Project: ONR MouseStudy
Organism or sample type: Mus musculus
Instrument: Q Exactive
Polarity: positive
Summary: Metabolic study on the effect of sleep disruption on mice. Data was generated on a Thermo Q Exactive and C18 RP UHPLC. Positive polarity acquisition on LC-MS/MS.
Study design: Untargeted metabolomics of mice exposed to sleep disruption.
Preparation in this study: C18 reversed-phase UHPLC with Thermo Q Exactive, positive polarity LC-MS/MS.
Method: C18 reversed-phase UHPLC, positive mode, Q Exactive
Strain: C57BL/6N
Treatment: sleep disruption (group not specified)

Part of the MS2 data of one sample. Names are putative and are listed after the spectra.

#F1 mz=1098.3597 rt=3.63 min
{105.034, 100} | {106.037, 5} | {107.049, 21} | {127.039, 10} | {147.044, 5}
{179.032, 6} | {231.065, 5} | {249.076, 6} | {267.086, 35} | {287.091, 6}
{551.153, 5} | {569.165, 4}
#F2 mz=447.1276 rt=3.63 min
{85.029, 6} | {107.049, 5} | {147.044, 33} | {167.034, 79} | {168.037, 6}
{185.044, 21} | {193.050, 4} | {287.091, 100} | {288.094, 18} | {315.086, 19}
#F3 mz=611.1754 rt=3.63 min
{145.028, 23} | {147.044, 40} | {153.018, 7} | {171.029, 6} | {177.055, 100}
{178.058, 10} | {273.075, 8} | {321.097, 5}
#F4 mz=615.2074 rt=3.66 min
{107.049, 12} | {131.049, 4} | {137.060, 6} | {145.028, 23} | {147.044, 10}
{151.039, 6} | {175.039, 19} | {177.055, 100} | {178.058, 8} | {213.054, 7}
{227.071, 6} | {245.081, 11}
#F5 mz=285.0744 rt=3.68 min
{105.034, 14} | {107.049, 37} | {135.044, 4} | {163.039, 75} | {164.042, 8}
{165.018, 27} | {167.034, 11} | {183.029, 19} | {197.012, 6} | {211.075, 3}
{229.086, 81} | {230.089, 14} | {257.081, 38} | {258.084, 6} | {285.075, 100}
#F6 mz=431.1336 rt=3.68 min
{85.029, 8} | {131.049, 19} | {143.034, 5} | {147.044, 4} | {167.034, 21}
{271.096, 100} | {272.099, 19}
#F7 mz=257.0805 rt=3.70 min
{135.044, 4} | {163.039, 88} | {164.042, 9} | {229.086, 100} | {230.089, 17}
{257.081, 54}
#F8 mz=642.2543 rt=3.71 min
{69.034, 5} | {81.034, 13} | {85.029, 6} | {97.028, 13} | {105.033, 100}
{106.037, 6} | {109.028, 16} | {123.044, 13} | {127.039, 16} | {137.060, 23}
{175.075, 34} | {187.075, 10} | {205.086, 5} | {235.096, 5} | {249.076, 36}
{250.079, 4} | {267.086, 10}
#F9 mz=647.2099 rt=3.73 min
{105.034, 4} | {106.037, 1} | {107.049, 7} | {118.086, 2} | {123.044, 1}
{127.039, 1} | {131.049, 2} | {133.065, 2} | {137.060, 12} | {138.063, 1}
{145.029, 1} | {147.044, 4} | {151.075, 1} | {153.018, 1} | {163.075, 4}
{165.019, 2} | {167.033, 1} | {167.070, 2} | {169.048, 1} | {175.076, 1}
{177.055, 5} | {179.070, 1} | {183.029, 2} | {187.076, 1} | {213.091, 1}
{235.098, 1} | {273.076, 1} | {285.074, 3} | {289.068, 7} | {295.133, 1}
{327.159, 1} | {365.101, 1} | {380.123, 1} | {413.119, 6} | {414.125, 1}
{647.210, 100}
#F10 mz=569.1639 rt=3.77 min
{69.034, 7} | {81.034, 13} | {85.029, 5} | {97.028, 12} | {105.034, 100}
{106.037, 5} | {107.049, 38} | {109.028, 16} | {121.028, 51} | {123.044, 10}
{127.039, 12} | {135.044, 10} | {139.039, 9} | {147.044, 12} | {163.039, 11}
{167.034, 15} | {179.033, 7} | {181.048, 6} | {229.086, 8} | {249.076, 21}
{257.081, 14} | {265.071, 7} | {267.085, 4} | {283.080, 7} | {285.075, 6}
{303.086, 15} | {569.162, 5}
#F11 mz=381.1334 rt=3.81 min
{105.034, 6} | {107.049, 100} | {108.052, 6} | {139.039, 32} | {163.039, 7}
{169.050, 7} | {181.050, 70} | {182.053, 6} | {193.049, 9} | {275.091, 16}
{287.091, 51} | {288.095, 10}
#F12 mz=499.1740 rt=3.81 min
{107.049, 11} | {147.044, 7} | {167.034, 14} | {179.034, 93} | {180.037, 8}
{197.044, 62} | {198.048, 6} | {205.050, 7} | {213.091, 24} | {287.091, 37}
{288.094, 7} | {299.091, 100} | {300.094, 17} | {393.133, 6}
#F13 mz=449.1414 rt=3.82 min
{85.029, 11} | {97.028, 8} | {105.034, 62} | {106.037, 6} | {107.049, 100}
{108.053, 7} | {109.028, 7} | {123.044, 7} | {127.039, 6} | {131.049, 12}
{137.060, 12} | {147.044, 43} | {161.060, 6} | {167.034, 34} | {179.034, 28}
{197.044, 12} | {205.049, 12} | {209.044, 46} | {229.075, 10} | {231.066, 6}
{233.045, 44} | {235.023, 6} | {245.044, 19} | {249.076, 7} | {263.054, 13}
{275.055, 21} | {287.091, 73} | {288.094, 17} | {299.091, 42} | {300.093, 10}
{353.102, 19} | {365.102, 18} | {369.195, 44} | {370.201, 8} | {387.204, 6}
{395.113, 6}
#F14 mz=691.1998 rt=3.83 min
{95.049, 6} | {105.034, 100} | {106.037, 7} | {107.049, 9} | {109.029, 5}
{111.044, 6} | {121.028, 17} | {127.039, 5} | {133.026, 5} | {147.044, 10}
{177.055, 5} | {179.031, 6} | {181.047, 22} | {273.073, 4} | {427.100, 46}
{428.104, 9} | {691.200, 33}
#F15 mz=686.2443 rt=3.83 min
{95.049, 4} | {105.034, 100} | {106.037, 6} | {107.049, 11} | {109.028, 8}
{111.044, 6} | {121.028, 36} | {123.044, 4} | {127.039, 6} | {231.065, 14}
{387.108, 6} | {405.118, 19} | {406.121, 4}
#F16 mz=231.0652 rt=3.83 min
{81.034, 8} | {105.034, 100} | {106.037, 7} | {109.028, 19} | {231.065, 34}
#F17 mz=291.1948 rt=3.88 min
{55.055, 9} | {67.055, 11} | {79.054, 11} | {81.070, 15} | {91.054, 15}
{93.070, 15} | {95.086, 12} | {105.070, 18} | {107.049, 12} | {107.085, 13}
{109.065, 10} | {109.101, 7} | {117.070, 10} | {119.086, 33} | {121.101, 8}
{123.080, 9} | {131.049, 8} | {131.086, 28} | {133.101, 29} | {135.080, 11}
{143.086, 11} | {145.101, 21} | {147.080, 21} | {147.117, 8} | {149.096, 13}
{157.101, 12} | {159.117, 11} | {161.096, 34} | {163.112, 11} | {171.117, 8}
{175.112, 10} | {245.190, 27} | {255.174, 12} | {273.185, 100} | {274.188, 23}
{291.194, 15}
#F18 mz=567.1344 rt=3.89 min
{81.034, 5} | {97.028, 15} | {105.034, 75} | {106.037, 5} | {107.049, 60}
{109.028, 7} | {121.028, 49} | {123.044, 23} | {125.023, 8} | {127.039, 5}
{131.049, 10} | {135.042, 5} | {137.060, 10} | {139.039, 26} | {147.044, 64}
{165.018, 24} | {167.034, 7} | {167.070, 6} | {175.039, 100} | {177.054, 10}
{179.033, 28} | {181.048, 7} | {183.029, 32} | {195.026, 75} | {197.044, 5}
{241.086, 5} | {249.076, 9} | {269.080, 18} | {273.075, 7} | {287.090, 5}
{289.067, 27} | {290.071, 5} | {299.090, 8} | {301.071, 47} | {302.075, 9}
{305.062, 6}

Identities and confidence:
F1 (1098.3597): Likely formula C28H28O11 ([2M+NH4]+, ion C56H60NO22+). Likely class: Flavonoids. Another ion of the same compound would help confirm this.
Peak assignments: 105.034 C7H5O+; 107.049 C7H7O+; 127.039 C6H7O3+; 231.065 C13H11O4+; 249.076 C13H13O5+; 267.086 C13H15O6+; 287.091 C16H15O5+
F2 (447.1276): Likely formula C22H22O10 ([M+H]+, ion C22H23O10+). Likely class: Flavonoids.
Peak assignments: 85.029 C4H5O2+; 107.049 C7H7O+; 167.034 C8H7O4+; 185.044 C8H9O5+; 193.050 C10H9O4+; 287.091 C16H15O5+ (C6H8O5 lost); 315.086 C17H15O6+ (C5H8O4 lost)
F3 (611.1754): The ion is C31H31O13+. Likely class: Flavonoids.
Peak assignments: 145.028 C9H5O2+; 153.018 C7H5O4+; 171.029 C7H7O5+; 177.055 C10H9O3+; 273.075 C15H13O5+; 321.097 C16H17O7+
F4 (615.2074): The ion is C31H35O13+.
Peak assignments: 107.049 C7H7O+; 131.049 C9H7O+; 137.060 C8H9O2+; 145.028 C9H5O2+; 151.039 C8H7O3+; 175.039 C10H7O3+; 177.055 C10H9O3+; 213.054 C13H9O3+; 227.071 C14H11O3+; 245.081 C14H13O4+
F5 (285.0744): The ion is C16H13O5+. Likely class: Isoflavonoids.
Peak assignments: 105.034 C7H5O+ (C9H8O4 lost); 107.049 C7H7O+ (C9H6O4 lost); 135.044 C8H7O2+ (C8H6O3 lost); 163.039 C9H7O3+ (C7H6O2 lost); 165.018 C8H5O4+ (C8H8O lost); 167.034 C8H7O4+ (C8H6O lost); 183.029 C8H7O5+ (C8H6 lost); 211.075 C14H11O2+ (C2H2O3 lost); 229.086 C14H13O3+ (C2O2 lost); 257.081 C15H13O4+ (CO lost); 285.075 precursor
F6 (431.1336): Likely formula C22H22O9 ([M+H]+, ion C22H23O9+). Likely class: Flavonoids.
Peak assignments: 85.029 C4H5O2+; 131.049 C9H7O+; 143.034 C6H7O4+; 167.034 C8H7O4+; 271.096 C16H15O4+ (C6H8O5 lost)
F7 (257.0805): The ion is C15H13O4+.
Peak assignments: 135.044 C8H7O2+ (C7H6O2 lost); 163.039 C9H7O3+ (C6H6O lost); 229.086 C14H13O3+ (CO lost); 257.081 precursor
F8 (642.2543): Likely formula C33H36O12 ([M+NH4]+, ion C33H40NO12+). Likely class: Lignan glycosides.
Peak assignments: 69.034 C4H5O+; 81.034 C5H5O+; 85.029 C4H5O2+; 97.028 C5H5O2+; 105.033 C7H5O+; 109.028 C6H5O2+; 123.044 C7H7O2+; 127.039 C6H7O3+; 137.060 C8H9O2+; 175.075 C11H11O2+; 187.075 C12H11O2+; 205.086 C12H13O3+; 235.096 C13H15O4+; 249.076 C13H13O5+; 267.086 C13H15O6+
Structure candidates for C33H36O12 [M+NH4]+, most likely first: COc1cc(C2OCC3C(c4ccc(OC5OC(COC(=O)c6ccccc6)C(O)C(O)C5O)c(OC)c4)OCC23)ccc1O (in silico), p=18%; other, p=82%
F9 (647.2099): Likely formula C33H36O12 ([M+Na]+, ion C33H36NaO12+). Likely class: Lignan glycosides. Another ion of the same compound would help confirm this.
Peak assignments: 105.034 C7H5O+; 107.049 C7H7O+; 123.044 C7H7O2+; 127.039 C6H7O3+; 131.049 C9H7O+; 133.065 C9H9O+; 137.060 C8H9O2+; 145.029 C9H5O2+; 151.075 C9H11O2+; 153.018 C7H5O4+; 163.075 C10H11O2+; 165.019 C8H5O4+; 167.033 C8H7O4+; 167.070 C9H11O3+; 169.048 C6H10NaO4+; 175.076 C11H11O2+; 177.055 C10H9O3+; 179.070 C10H11O3+; 183.029 C8H7O5+; 187.076 C12H11O2+; 213.091 C14H13O2+; 235.098 C13H15O4+; 273.076 C15H13O5+; 289.068 C13H14NaO6+; 295.133 C19H19O3+; 413.119 C20H22NaO8+; 647.210 precursor
F10 (569.1639): Likely formula C29H28O12 ([M+H]+, ion C29H29O12+). Likely class: Flavonoids.
Peak assignments: 69.034 C4H5O+; 81.034 C5H5O+; 85.029 C4H5O2+; 97.028 C5H5O2+; 105.034 C7H5O+; 107.049 C7H7O+; 109.028 C6H5O2+; 121.028 C7H5O2+; 123.044 C7H7O2+; 127.039 C6H7O3+; 135.044 C8H7O2+; 139.039 C7H7O3+; 163.039 C9H7O3+; 167.034 C8H7O4+; 179.033 C9H7O4+; 229.086 C14H13O3+; 249.076 C13H13O5+; 257.081 C15H13O4+; 265.071 C13H13O6+; 267.085 C13H15O6+; 283.080 C13H15O7+; 285.075 C16H13O5+; 303.086 C16H15O6+; 569.162 precursor
F11 (381.1334): Likely formula C22H20O6 ([M+H]+, ion C22H21O6+). Likely class: Diarylheptanoids.
Peak assignments: 105.034 C7H5O+; 107.049 C7H7O+; 139.039 C7H7O3+; 163.039 C9H7O3+; 169.050 C8H9O4+; 181.050 C9H9O4+; 193.049 C10H9O4+ (C12H12O2 lost); 275.091 C15H15O5+ (C7H6O lost); 287.091 C16H15O5+ (C6H6O lost)
Structure candidates for C22H20O6 [M+H]+, most likely first: O=C(CCc1ccc(O)cc1)c1c(O)cc(O)c(Cc2ccccc2O)c1O (in silico), p=17%; CC(=O)c1c(O)c(Cc2ccccc2O)c(O)c(Cc2ccccc2O)c1O, p=4%; other, p=79%
F12 (499.1740): Likely formula C30H26O7 ([M+H]+, ion C30H27O7+). Likely class: Diarylheptanoids.
Peak assignments: 107.049 C7H7O+; 167.034 C8H7O4+; 179.034 C9H7O4+; 197.044 C9H9O5+; 205.050 C11H9O4+; 213.091 C14H13O2+; 287.091 C16H15O5+; 299.091 C17H15O5+; 393.133 C23H21O6+ (C7H6O lost)
Structure candidates for C30H26O7 [M+H]+, most likely first: COc1c(Cc2ccccc2O)c(O)c2c(c1Cc1ccccc1O)OC(c1ccc(O)cc1)CC2=O (in silico), p=4%; COc1c(Cc2ccccc2O)c(O)c(Cc2ccccc2O)c(O)c1C(=O)C=Cc1cccc(O)c1 (in silico), p=3%; COc1c(Cc2ccccc2O)c(O)c(Cc2ccccc2O)c2c1C(=O)CC(c1ccc(O)cc1)O2 (in silico), p=3%; other, p=90%
F13 (449.1414): Likely formula C22H24O10 ([M+H]+, ion C22H25O10+).
Peak assignments: 85.029 C4H5O2+; 97.028 C5H5O2+; 105.034 C7H5O+; 107.049 C7H7O+; 109.028 C6H5O2+; 123.044 C7H7O2+; 127.039 C6H7O3+; 131.049 C9H7O+; 137.060 C8H9O2+; 161.060 C10H9O2+; 167.034 C8H7O4+; 179.034 C9H7O4+; 197.044 C9H9O5+; 205.049 C11H9O4+; 209.044 C10H9O5+; 231.066 C13H11O4+; 233.045 C12H9O5+; 235.023 C11H7O6+; 245.044 C13H9O5+; 249.076 C13H13O5+; 263.054 C13H11O6+ (C9H14O4 lost); 275.055 C14H11O6+ (C8H14O4 lost); 287.091 C16H15O5+ (C6H10O5 lost); 299.091 C17H15O5+ (C5H10O5 lost); 353.102 C20H17O6+ (C2H8O4 lost); 365.102 C21H17O6+ (CH8O4 lost); 395.113 C22H19O7+ (3 H2O lost)
F14 (691.1998): Likely formula C34H36O14 ([M+Na]+, ion C34H36NaO14+).
Peak assignments: 95.049 C6H7O+; 105.034 C7H5O+; 107.049 C7H7O+; 109.029 C6H5O2+; 111.044 C6H7O2+; 121.028 C7H5O2+; 127.039 C6H7O3+; 133.026 C6H6NaO2+; 177.055 C10H9O3+; 179.031 C7H8NaO4+; 181.047 C7H10NaO4+; 273.073 C13H14NaO5+; 691.200 precursor
F15 (686.2443): Likely formula C34H36O14 ([M+NH4]+, ion C34H40NO14+).
Peak assignments: 95.049 C6H7O+; 105.034 C7H5O+; 107.049 C7H7O+; 109.028 C6H5O2+; 111.044 C6H7O2+; 121.028 C7H5O2+; 123.044 C7H7O2+; 127.039 C6H7O3+; 231.065 C13H11O4+; 387.108 C20H19O8+; 405.118 C20H21O9+
F16 (231.0652): The ion is C13H11O4+.
Peak assignments: 81.034 C5H5O+ (C8H6O3 lost); 105.034 C7H5O+ (C6H6O3 lost); 109.028 C6H5O2+ (C7H6O2 lost); 231.065 precursor
F17 (291.1948): Level 3: related to the [M+H-H2O]+ ion of Prostaglandin A1, CCCCCC(O)C=CC1C=CC(=O)C1CCCCCCC(=O)O, with -C2H4 (-28.0313 Da). 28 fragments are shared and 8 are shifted. That gives C18H27O3+. The link is tentative.
Peak assignments: 55.055 C4H7+; 67.055 C5H7+; 79.054 C6H7+; 81.070 C6H9+; 91.054 C7H7+; 93.070 C7H9+ (C11H18O3 lost); 95.086 C7H11+ (C11H16O3 lost); 105.070 C8H9+ (C10H18O3 lost); 107.049 C7H7O+ (C11H20O2 lost); 107.085 C8H11+ (C10H16O3 lost); 109.065 C7H9O+ (C11H18O2 lost); 109.101 C8H13+ (C10H14O3 lost); 117.070 C9H9+ (C9H18O3 lost); 119.086 C9H11+ (C9H16O3 lost); 123.080 C8H11O+ (C10H16O2 lost); 131.086 C10H11+ (C8H16O3 lost); 133.101 C10H13+ (C8H14O3 lost); 135.080 C9H11O+ (C9H16O2 lost); 143.086 C11H11+ (C7H16O3 lost); 145.101 C11H13+ (C7H14O3 lost); 147.080 C10H11O+ (C8H16O2 lost); 147.117 C11H15+ (C7H12O3 lost); 157.101 C12H13+ (C6H14O3 lost); 159.117 C12H15+ (C6H12O3 lost); 161.096 C11H13O+ (C7H14O2 lost); 163.112 C11H15O+ (C7H12O2 lost); 171.117 C13H15+ (C5H12O3 lost); 175.112 C12H15O+ (C6H12O2 lost); 245.190 C17H25O+ (CH2O2 lost); 255.174 C18H23O+ (2 H2O lost); 273.185 C18H25O2+ (H2O lost); 291.194 precursor
F18 (567.1344): No annotation.
